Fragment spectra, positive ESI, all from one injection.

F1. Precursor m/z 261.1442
LARGE: 132.102 [C6H14NO2+]; 86.096 [C5H12N+]; 84.044 [C4H6NO+]. MEDIUM: 261.144 [precursor]; 244.117 [C11H18NO5+]; 198.112 [C10H16NO3+]; 130.050 [C5H8NO3+]; 69.070. SMALL: 243.133 [C11H19N2O4+]; 197.128; 170.118 [C9H16NO2+]; 102.055 [C4H8NO2+]; 56.050 [C3H6N+].
Annotation?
C11H20N2O5, seen as [M+H]+. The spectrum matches gamma-Glutamylleucine, CC(C)CC(NC(=O)CCC(N)C(=O)O)C(=O)O (MSI level 2). A positional isomer or stereoisomer could give the same spectrum. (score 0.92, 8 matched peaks). Eluted at 196 s.

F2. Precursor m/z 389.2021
LARGE: 371.191 [C16H27N4O6+]; 132.102 [C6H14NO2+]; 86.096 [C5H12N+]; 84.081 [C5H10N+]; 84.044 [C4H6NO+]; 83.060 [C4H7N2+]; 72.081 [C4H10N+]; 70.065 [C4H8N+]. MEDIUM: 258.108 [C10H16N3O5+]; 243.134 [C11H19N2O4+]; 241.081 [C10H13N2O5+]; 240.098 [C10H14N3O4+]; 212.103 [C9H14N3O3+]; 201.123 [C9H17N2O3+]; 197.128 [C10H17N2O2+]; 195.076 [C9H11N2O3+]; 173.129 [C8H17N2O2+]; 167.081 [C8H11N2O2+]; 159.076 [C6H11N2O3+]; 129.102 [C6H13N2O+]; 129.065 [C5H9N2O2+]; 110.071 [C5H8N3+]; 102.055 [C4H8NO2+]; 101.071 [C4H9N2O+]; 56.050 [C3H6N+]. SMALL: 371.233; 230.113; 219.134 [C9H19N2O4+]; 213.088 [C9H13N2O4+]; 189.123 [C8H17N2O3+]; 157.133; 141.102 [C7H13N2O+]; 88.039; 87.100; 74.060; 71.068.
What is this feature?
C16H29N4O7+; most likely C16H28N4O7 as [M+H]+. No structure assigned. Confidence 0.99. Eluted at 198 s.
Structure candidates for C16H28N4O7 [M+H]+, most likely first: 34% Gln-Glu-Leu, CC(C)CC(NC(=O)C(CCC(=O)O)NC(=O)C(N)CCC(N)=O)C(=O)O; 9% Gln-Glu-Ile, CCC(C)C(NC(=O)C(CCC(=O)O)NC(=O)C(N)CCC(N)=O)C(=O)O; 8% Glu-Gln-Leu, CC(C)CC(NC(=O)C(CCC(N)=O)NC(=O)C(N)CCC(=O)O)C(=O)O; 49% something else

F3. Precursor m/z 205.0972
LARGE: 188.070 [C11H10NO2+]; 146.060 [C9H8NO+]; 144.081 [C10H10N+]; 118.065 [C8H8N+ from *c1c[nH]c2ccccc12]. MEDIUM: 170.060 [C11H8NO+]; 159.091 [C10H11N2+ tryptophan immonium]; 143.073; 132.081 [C9H10N+ from *Cc1c[nH]c2ccccc12]. SMALL: 160.075 [C10H10NO+]; 149.023; 142.065 [C10H8N+]; 130.065 [C9H8N+ indolylmethyl (quinolinium)]; 117.070 [C9H9+]; 115.054 [C9H7+]; 74.024 [C2H4NO2+].
What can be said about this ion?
Neutral formula C11H12N2O2 ([M+H]+); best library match Tryptophan, SMILES NC(Cc1c[nH]c2ccccc12)C(=O)O. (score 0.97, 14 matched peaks). Eluted at 196 s.

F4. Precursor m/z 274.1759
LARGE: 143.081 [C6H11N2O2+]; 132.102 [C6H14NO2+]; 129.102 [C6H13N2O+]; 115.087 [C5H11N2O+]; 86.096 [C5H12N+]; 72.081 [C4H10N+]. MEDIUM: 274.174 [precursor]; 256.190; 203.139 [C9H19N2O3+]; 196.169; 161.092 [C6H13N2O3+]; 157.133 [C8H17N2O+]; 157.097 [C7H13N2O2+]; 144.065 [C6H10NO3+]; 121.028 [C7H5O2+]; 118.086 [C5H12NO2+]; 84.081 [C5H10N+]; 84.044 [C4H6NO+]; 70.065 [C4H8N+]. SMALL: 256.165; 238.179; 197.043; 194.191; 185.128; 167.033; 121.064; 120.081; 116.071; 95.086; 69.070 [C5H9+]; 55.054 [C4H7+].
Identity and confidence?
C12H24N3O4+; most likely C12H23N3O4 as [M+H]+. No structure assigned. Confidence 0.97. Eluted at 198 s.
Structure candidates for C12H23N3O4 [M+H]+, most likely first: 12% Ala-Ala-Ile, CCC(C)C(NC(=O)C(C)NC(=O)C(C)N)C(=O)O; 12% Gly-Val-Val, CC(C)C(NC(=O)C(NC(=O)CN)C(C)C)C(=O)O; 76% something else

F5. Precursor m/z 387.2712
LARGE: 387.269 [precursor]; 86.096 [C5H12N+]; 84.081 [C5H10N+]; 70.065 [C4H8N+]. MEDIUM: 215.138 [C10H19N2O3+]; 211.156 [C10H19N4O+]; 203.102 [C8H15N2O4+]; 175.118 [C6H15N4O2+]; 129.102 [C6H13N2O+]; 116.071 [C5H10NO2+]; 112.087 [C5H10N3+]; 84.044 [C4H6NO+]; 72.081 [C4H10N+]; 60.056. SMALL: 288.202; 272.170; 246.123; 225.170 [C11H21N4O+]; 183.148; 173.092; 169.133; 158.092; 157.133; 157.108; 140.081 [C6H10N3O+]; 132.080 [C9H10N+]; 130.064; 129.065; 115.086; 115.050; 110.071; 83.060; 74.060; 71.049; 60.044; 56.050.
Best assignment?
C17H35N6O4+; most likely C17H34N6O4 as [M+H]+. No structure assigned. Likely class: Polypeptides. Confidence 0.96. Eluted at 200 s.

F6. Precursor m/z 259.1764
LARGE: 259.176 [precursor]; 200.128 [C10H18NO3+]; 160.108 [C6H14N3O2+]; 154.123 [C9H16NO+]; 100.076 [C5H10NO+]; 84.081 [C5H10N+]; 72.081 [C4H10N+]. MEDIUM: 199.144 [C10H19N2O2+]; 153.139 [C9H17N2+]; 130.086 [C6H12NO2+]; 118.086 [C5H12NO2+]; 101.060 [C5H9O2+]; 82.065 [C5H8N+]; 55.054 [C4H7+]. SMALL: 242.150 [C11H20N3O3+]; 207.836; 203.128; 196.170; 196.142; 175.119 [C6H15N4O2+]; 173.793; 161.098; 144.080 [C10H10N+]; 142.097 [C6H12N3O+]; 139.112; 130.065; 125.071 [C6H9N2O+]; 98.060; 93.070 [C7H9+]; 86.096 [C5H12N+]; 83.049 [C5H7O+]; 70.065 [C4H8N+]; 69.070 [C5H9+]; 58.065; 57.070; 56.050 [C3H6N+].
Identity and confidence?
C11H23N4O3+; most likely C11H22N4O3 as [M+H]+. No structure assigned. Confidence 0.98. Eluted at 198 s.
Structure candidates for C11H22N4O3 [M+H]+, most likely first: 18% CC(C)C(NC(=O)CCCCNC(=N)N)C(=O)O (in silico); 4% 5-[5-(diaminomethylideneamino)pentanoylamino]pentanoic acid, NC(N)=NCCCCC(=O)NCCCCC(=O)O; 78% something else

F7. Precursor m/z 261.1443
LARGE: 132.102 [C6H14NO2+]; 86.096 [C5H12N+]; 84.044 [C4H6NO+]. MEDIUM: 261.144 [precursor]; 244.117 [C11H18NO5+]; 198.112 [C10H16NO3+]; 130.050 [C5H8NO3+]; 69.070. SMALL: 243.134 [C11H19N2O4+]; 188.071; 170.117 [C9H16NO2+]; 102.055 [C4H8NO2+]; 72.081; 56.050 [C3H6N+].
Best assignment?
Putatively gamma-Glutamylleucine (C11H20N2O5, [M+H]+): CC(C)CC(NC(=O)CCC(N)C(=O)O)C(=O)O Regioisomers cannot be ruled out by MS2. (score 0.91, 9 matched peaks). Eluted at 199 s.

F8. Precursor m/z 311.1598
LARGE: 311.159 [precursor]; 140.070 [C7H10NO2+]; 84.081 [C5H10N+]. MEDIUM: 130.086 [C6H12NO2+]; 125.047 [C6H7NO2+•]; 86.096 [C5H12N+]; 67.054 [C5H7+]. SMALL: 293.149; 269.149 [C13H21N2O4+]; 267.167; 250.207; 224.128 [C12H18NO3+]; 180.102; 166.086; 165.828; 156.077; 154.086 [C8H12NO2+]; 136.076; 126.091 [C7H12NO+]; 120.080 [C8H10N+]; 110.096 [C7H12N+]; 110.071; 85.065 [C5H9O+]; 74.024 [C2H4NO2+]; 72.081 [C4H10N+]; 72.044 [C3H6NO+]; 70.065 [C4H8N+]; 69.070 [C5H9+]; 60.044 [C2H6NO+]; 56.050.
What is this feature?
C15H23N2O5+; most likely C15H22N2O5 as [M+H]+. No structure assigned. Confidence 0.87. Eluted at 197 s.

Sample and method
Organism or sample type: Mus musculus
Mass spectrometer: Q Exactive
Genotype: heterozygous Baat knockout
Material: feces
Extract: 70% methanol
Title: BAAT knockout mouse metabolome
